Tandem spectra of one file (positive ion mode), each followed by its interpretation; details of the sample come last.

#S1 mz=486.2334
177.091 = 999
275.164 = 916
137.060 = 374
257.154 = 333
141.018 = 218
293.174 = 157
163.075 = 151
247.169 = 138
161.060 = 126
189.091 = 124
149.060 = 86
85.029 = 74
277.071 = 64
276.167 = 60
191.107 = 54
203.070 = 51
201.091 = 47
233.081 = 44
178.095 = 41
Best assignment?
C23H36NO10+; most likely C23H32O10 as [M+NH4]+. No structure assigned. RT = 210 s.
Fragment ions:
- 85.029 = C4H5O2+
- 137.060 = C8H9O2+
- 141.018 = C6H5O4+
- 149.060 = C9H9O2+
- 161.060 = C10H9O2+
- 163.075 = C10H11O2+
- 177.091 = C11H13O2+
- 189.091 = C12H13O2+
- 191.107 = C12H15O2+
- 201.091 = C13H13O2+
- 203.070 = C12H11O3+
- 233.081 = C13H13O4+
- 247.169 = C16H23O2+
- 257.154 = C17H21O2+
- 275.164 = C17H23O3+
- 293.174 = C17H25O4+

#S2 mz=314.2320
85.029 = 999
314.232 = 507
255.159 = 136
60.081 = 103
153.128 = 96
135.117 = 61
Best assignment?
Level 3: CAR 10:1 | C17H31NO4 | [M+H]+. Double-bond position and branching are not determined. RT = 213 s.
Fragment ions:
- 60.081 = C3H10N+
- 85.029 = C4H5O2+
- 135.117 = C10H15+
- 153.128 = C10H17O+
- 255.159 = C14H23O4+
- 314.232 = C17H32NO4+ (precursor)

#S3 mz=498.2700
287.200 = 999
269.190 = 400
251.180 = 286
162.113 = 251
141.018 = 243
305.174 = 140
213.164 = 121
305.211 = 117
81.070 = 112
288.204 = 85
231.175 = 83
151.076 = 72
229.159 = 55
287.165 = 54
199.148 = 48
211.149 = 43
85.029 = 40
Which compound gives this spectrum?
Composition C25H40NO9+; not identified further. Class: Steroids and steroid derivatives. RT = 205 s.
Fragment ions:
- 81.070 = C6H9+
- 85.029 = C4H5O2+
- 141.018 = C6H5O4+
- 151.076 = C9H11O2+
- 162.113 = C7H16NO3+
- 199.148 = C15H19+
- 211.149 = C16H19+
- 213.164 = C16H21+
- 229.159 = C16H21O+
- 231.175 = C16H23O+
- 251.180 = C19H23+
- 269.190 = C19H25O+
- 287.165 = C18H23O3+
- 287.200 = C19H27O2+
- 305.174 = C18H25O4+
- 305.211 = C19H29O3+

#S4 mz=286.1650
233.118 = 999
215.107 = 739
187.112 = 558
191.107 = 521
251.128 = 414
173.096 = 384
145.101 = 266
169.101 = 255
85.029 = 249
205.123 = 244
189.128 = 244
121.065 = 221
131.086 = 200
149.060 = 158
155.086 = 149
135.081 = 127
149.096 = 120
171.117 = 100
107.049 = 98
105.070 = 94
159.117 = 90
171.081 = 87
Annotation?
C14H24NO5+; most likely C14H20O5 as [M+NH4]+. No structure assigned. RT = 207 s.
Fragment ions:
- 85.029 = C4H5O2+
- 105.070 = C8H9+
- 107.049 = C7H7O+
- 121.065 = C8H9O+
- 131.086 = C10H11+
- 135.081 = C9H11O+
- 145.101 = C11H13+
- 149.060 = C9H9O2+
- 149.096 = C10H13O+
- 155.086 = C12H11+
- 159.117 = C12H15+
- 169.101 = C13H13+
- 171.081 = C12H11O+
- 171.117 = C13H15+
- 173.096 = C12H13O+
- 187.112 = C13H15O+
- 189.128 = C13H17O+
- 191.107 = C12H15O2+
- 205.123 = C13H17O2+
- 215.107 = C14H15O2+
- 233.118 = C14H17O3+
- 251.128 = C14H19O4+

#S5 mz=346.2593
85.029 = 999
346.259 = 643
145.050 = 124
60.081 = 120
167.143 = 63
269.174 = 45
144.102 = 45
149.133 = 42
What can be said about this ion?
Level 3: CAR 11:0;O | C18H35NO5 | [M+H]+. The places of the oxygens and of any double bond are not determined. RT = 214 s.
Fragment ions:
- 60.081 = C3H10N+
- 85.029 = C4H5O2+
- 144.102 = C7H14NO2+
- 145.050 = C6H9O4+
- 149.133 = C11H17+
- 167.143 = C11H19O+
- 269.174 = C15H25O4+
- 346.259 = C18H36NO5+ (precursor)

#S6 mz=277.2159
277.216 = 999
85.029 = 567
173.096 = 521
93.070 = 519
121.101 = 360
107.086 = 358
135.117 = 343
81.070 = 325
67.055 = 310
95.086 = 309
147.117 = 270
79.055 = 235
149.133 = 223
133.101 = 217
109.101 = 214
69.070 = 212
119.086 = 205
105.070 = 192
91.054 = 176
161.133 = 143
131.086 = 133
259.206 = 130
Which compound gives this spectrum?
Composition C18H29O2+; not identified further. RT = 209 s.
Fragment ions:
- 67.055 = C5H7+
- 69.070 = C5H9+
- 79.055 = C6H7+
- 81.070 = C6H9+
- 85.029 = C4H5O2+
- 91.054 = C7H7+
- 93.070 = C7H9+
- 95.086 = C7H11+
- 105.070 = C8H9+
- 107.086 = C8H11+
- 109.101 = C8H13+
- 119.086 = C9H11+
- 121.101 = C9H13+
- 131.086 = C10H11+
- 133.101 = C10H13+
- 135.117 = C10H15+
- 147.117 = C11H15+
- 149.133 = C11H17+
- 161.133 = C12H17+
- 259.206 = C18H27O+
- 277.216 = C18H29O2+ (precursor)

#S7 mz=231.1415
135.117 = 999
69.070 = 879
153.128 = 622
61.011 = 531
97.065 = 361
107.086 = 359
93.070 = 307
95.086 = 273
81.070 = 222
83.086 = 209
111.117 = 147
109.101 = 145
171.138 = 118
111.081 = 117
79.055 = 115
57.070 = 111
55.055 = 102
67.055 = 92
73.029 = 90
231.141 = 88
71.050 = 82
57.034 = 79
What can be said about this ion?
Composition C12H23O2S+; not identified further. RT = 213 s.
Fragment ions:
- 55.055 = C4H7+
- 57.034 = C3H5O+
- 57.070 = C4H9+
- 61.011 = C2H5S+
- 67.055 = C5H7+
- 69.070 = C5H9+
- 71.050 = C4H7O+
- 73.029 = C3H5O2+
- 79.055 = C6H7+
- 81.070 = C6H9+
- 83.086 = C6H11+
- 93.070 = C7H9+
- 95.086 = C7H11+
- 97.065 = C6H9O+
- 107.086 = C8H11+
- 109.101 = C8H13+
- 111.081 = C7H11O+
- 111.117 = C8H15+
- 135.117 = C10H15+
- 153.128 = C10H17O+
- 171.138 = C10H19O2+
- 231.141 = C12H23O2S+ (precursor)

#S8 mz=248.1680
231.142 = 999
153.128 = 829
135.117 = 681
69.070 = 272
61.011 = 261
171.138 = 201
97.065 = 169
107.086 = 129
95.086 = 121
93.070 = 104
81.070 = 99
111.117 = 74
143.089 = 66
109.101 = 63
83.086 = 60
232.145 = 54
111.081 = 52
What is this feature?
Composition C12H26NO2S+; not identified further. RT = 214 s.
Fragment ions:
- 61.011 = C2H5S+
- 69.070 = C5H9+
- 81.070 = C6H9+
- 83.086 = C6H11+
- 93.070 = C7H9+
- 95.086 = C7H11+
- 97.065 = C6H9O+
- 107.086 = C8H11+
- 109.101 = C8H13+
- 111.081 = C7H11O+
- 111.117 = C8H15+
- 135.117 = C10H15+
- 143.089 = C8H15S+
- 153.128 = C10H17O+
- 171.138 = C10H19O2+
- 231.142 = C12H23O2S+

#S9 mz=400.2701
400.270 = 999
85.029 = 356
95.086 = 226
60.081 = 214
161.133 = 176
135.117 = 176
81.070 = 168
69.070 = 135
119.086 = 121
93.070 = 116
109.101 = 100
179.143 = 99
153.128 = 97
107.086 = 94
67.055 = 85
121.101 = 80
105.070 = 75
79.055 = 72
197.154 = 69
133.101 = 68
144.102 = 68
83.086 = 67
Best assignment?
acylcarnitine; CAR 14:2;O2; C21H37NO6; [M+H]+. The places of the oxygens and of any double bond are not determined. RT = 209 s.
Fragment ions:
- 60.081 = C3H10N+
- 67.055 = C5H7+
- 69.070 = C5H9+
- 79.055 = C6H7+
- 81.070 = C6H9+
- 83.086 = C6H11+
- 85.029 = C4H5O2+
- 93.070 = C7H9+
- 95.086 = C7H11+
- 105.070 = C8H9+
- 107.086 = C8H11+
- 109.101 = C8H13+
- 119.086 = C9H11+
- 121.101 = C9H13+
- 133.101 = C10H13+
- 135.117 = C10H15+
- 144.102 = C7H14NO2+
- 153.128 = C10H17O+
- 161.133 = C12H17+
- 179.143 = C12H19O+
- 197.154 = C12H21O2+
- 400.270 = C21H38NO6+ (precursor)

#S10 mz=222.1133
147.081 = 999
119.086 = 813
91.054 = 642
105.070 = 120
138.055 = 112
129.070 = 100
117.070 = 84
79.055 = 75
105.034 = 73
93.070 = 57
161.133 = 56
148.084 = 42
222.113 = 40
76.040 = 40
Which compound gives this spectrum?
Composition C12H16NO3+; not identified further. Class: Carboxylic acids and derivatives. RT = 204 s.
Fragment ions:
- 76.040 = C2H6NO2+
- 79.055 = C6H7+
- 91.054 = C7H7+
- 93.070 = C7H9+
- 105.034 = C7H5O+
- 105.070 = C8H9+
- 117.070 = C9H9+
- 119.086 = C9H11+
- 129.070 = C10H9+
- 138.055 = C7H8NO2+
- 147.081 = C10H11O+
- 222.113 = C12H16NO3+ (precursor)

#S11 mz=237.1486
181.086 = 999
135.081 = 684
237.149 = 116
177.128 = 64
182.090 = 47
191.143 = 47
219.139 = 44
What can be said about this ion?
Composition C14H21O3+; not identified further. RT = 203 s.
Fragment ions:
- 135.081 = C9H11O+
- 177.128 = C12H17O+
- 181.086 = C10H13O3+
- 191.143 = C13H19O+
- 219.139 = C14H19O2+
- 237.149 = C14H21O3+ (precursor)

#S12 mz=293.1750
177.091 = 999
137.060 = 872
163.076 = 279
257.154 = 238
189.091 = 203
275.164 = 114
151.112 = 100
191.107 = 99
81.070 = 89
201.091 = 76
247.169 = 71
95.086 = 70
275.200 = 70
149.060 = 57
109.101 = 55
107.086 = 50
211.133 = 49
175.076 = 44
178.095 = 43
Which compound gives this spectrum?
Composition C17H25O4+; not identified further. RT = 211 s.
Fragment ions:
- 81.070 = C6H9+
- 95.086 = C7H11+
- 107.086 = C8H11+
- 109.101 = C8H13+
- 137.060 = C8H9O2+
- 149.060 = C9H9O2+
- 151.112 = C10H15O+
- 163.076 = C10H11O2+
- 175.076 = C11H11O2+
- 177.091 = C11H13O2+
- 189.091 = C12H13O2+
- 191.107 = C12H15O2+
- 211.133 = C12H19O3+
- 247.169 = C16H23O2+
- 257.154 = C17H21O2+
- 275.164 = C17H23O3+

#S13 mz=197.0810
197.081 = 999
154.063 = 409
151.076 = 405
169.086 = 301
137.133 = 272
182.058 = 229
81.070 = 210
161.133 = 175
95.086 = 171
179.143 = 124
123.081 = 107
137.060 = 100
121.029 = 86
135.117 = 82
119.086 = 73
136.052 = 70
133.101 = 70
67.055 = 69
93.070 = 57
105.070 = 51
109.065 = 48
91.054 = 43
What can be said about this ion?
Composition C10H13O4+; not identified further. RT = 207 s.
Fragment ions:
- 67.055 = C5H7+
- 81.070 = C6H9+
- 91.054 = C7H7+
- 93.070 = C7H9+
- 95.086 = C7H11+
- 105.070 = C8H9+
- 109.065 = C7H9O+
- 119.086 = C9H11+
- 121.029 = C7H5O2+
- 123.081 = C8H11O+
- 136.052 = C8H8O2+•
- 137.060 = C8H9O2+
- 151.076 = C9H11O2+
- 154.063 = C8H10O3+•
- 169.086 = C9H13O3+
- 182.058 = C9H10O4+•
- 197.081 = C10H13O4+ (precursor)

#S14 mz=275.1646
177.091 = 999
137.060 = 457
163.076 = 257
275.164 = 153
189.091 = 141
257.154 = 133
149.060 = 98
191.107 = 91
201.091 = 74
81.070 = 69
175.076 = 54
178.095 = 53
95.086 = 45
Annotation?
Composition C17H23O3+; not identified further. RT = 211 s.
Fragment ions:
- 81.070 = C6H9+
- 95.086 = C7H11+
- 137.060 = C8H9O2+
- 149.060 = C9H9O2+
- 163.076 = C10H11O2+
- 175.076 = C11H11O2+
- 177.091 = C11H13O2+
- 189.091 = C12H13O2+
- 191.107 = C12H15O2+
- 201.091 = C13H13O2+
- 257.154 = C17H21O2+
- 275.164 = C17H23O3+ (precursor)

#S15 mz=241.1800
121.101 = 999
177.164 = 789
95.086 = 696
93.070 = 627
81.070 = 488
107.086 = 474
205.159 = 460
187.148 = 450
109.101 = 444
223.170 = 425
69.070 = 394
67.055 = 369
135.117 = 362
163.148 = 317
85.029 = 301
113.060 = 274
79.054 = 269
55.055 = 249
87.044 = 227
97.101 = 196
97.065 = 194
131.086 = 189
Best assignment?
Composition C14H25O3+; not identified further. RT = 207 s.
Fragment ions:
- 55.055 = C4H7+
- 67.055 = C5H7+
- 69.070 = C5H9+
- 79.054 = C6H7+
- 81.070 = C6H9+
- 85.029 = C4H5O2+
- 87.044 = C4H7O2+
- 93.070 = C7H9+
- 95.086 = C7H11+
- 97.065 = C6H9O+
- 97.101 = C7H13+
- 107.086 = C8H11+
- 109.101 = C8H13+
- 113.060 = C6H9O2+
- 121.101 = C9H13+
- 131.086 = C10H11+
- 135.117 = C10H15+
- 163.148 = C12H19+
- 177.164 = C13H21+
- 187.148 = C14H19+
- 205.159 = C14H21O+
- 223.170 = C14H23O2+

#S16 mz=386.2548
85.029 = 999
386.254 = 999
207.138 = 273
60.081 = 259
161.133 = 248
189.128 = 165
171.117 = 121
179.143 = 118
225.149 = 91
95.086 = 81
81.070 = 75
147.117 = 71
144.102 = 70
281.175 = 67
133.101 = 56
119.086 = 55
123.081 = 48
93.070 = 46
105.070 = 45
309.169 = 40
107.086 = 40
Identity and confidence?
CAR 13:2;O2, C20H35NO6, [M+H]+; acylcarnitine by its class-specific fragments. RT = 205 s.
Fragment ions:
- 60.081 = C3H10N+
- 81.070 = C6H9+
- 85.029 = C4H5O2+
- 93.070 = C7H9+
- 95.086 = C7H11+
- 105.070 = C8H9+
- 107.086 = C8H11+
- 119.086 = C9H11+
- 123.081 = C8H11O+
- 133.101 = C10H13+
- 144.102 = C7H14NO2+
- 147.117 = C11H15+
- 161.133 = C12H17+
- 171.117 = C13H15+
- 179.143 = C12H19O+
- 189.128 = C13H17O+
- 207.138 = C13H19O2+
- 225.149 = C13H21O3+
- 281.175 = C16H25O4+
- 309.169 = C17H25O5+
- 386.254 = C20H36NO6+ (precursor)

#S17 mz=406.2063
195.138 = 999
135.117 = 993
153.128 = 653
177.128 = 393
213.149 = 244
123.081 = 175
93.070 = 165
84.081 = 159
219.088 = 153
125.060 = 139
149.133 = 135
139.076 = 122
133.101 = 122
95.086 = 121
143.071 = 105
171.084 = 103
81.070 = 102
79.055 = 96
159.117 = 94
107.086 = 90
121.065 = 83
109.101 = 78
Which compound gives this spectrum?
C18H32NO9+; most likely C18H28O9 as [M+NH4]+. No structure assigned. RT = 212 s.
Fragment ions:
- 79.055 = C6H7+
- 81.070 = C6H9+
- 93.070 = C7H9+
- 95.086 = C7H11+
- 107.086 = C8H11+
- 109.101 = C8H13+
- 121.065 = C8H9O+
- 123.081 = C8H11O+
- 125.060 = C7H9O2+
- 133.101 = C10H13+
- 135.117 = C10H15+
- 139.076 = C8H11O2+
- 143.071 = C7H11O3+
- 149.133 = C11H17+
- 153.128 = C10H17O+
- 159.117 = C12H15+
- 177.128 = C12H17O+
- 195.138 = C12H19O2+
- 213.149 = C12H21O3+
- 219.088 = C9H15O6+

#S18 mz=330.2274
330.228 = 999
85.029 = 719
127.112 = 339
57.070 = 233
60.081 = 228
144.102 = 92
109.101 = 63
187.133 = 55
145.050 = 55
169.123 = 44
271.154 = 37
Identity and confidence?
[M+H]+ of CAR 10:1;O, C17H31NO5 (rule-based lipid annotation). Only the carbons, unsaturation and extra oxygens of the chain are known. RT = 210 s.
Fragment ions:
- 57.070 = C4H9+
- 60.081 = C3H10N+
- 85.029 = C4H5O2+
- 109.101 = C8H13+
- 127.112 = C8H15O+
- 144.102 = C7H14NO2+
- 145.050 = C6H9O4+
- 169.123 = C10H17O2+
- 187.133 = C10H19O3+
- 271.154 = C14H23O5+
- 330.228 = C17H32NO5+ (precursor)

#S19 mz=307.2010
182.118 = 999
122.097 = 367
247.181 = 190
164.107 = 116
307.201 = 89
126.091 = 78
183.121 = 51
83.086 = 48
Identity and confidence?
Ion formula probably C17H27N2O3+. RT = 210 s.
Fragment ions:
- 83.086 = C6H11+
- 122.097 = C8H12N+
- 126.091 = C7H12NO+
- 164.107 = C10H14NO+
- 182.118 = C10H16NO2+
- 247.181 = C15H23N2O+
- 307.201 = C17H27N2O3+ (precursor)

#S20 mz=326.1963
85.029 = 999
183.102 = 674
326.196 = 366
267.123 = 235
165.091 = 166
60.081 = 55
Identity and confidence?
Fragments are those of a acylcarnitine. Mass fits CAR 10:3;O, C17H27NO5, as [M+H]+. The places of the oxygens and of any double bond are not determined. RT = 206 s.
Fragment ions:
- 60.081 = C3H10N+
- 85.029 = C4H5O2+
- 165.091 = C10H13O2+
- 183.102 = C10H15O3+
- 267.123 = C14H19O5+
- 326.196 = C17H28NO5+ (precursor)

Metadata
Organism: Homo sapiens
Mass spectrometer: Q Exactive
Sample metadata: method: C18 positive ESI, Q Exactive; material: urine; clinical group: healthy; extract: methanol
Data set: Amerindians UrbanizationGradient
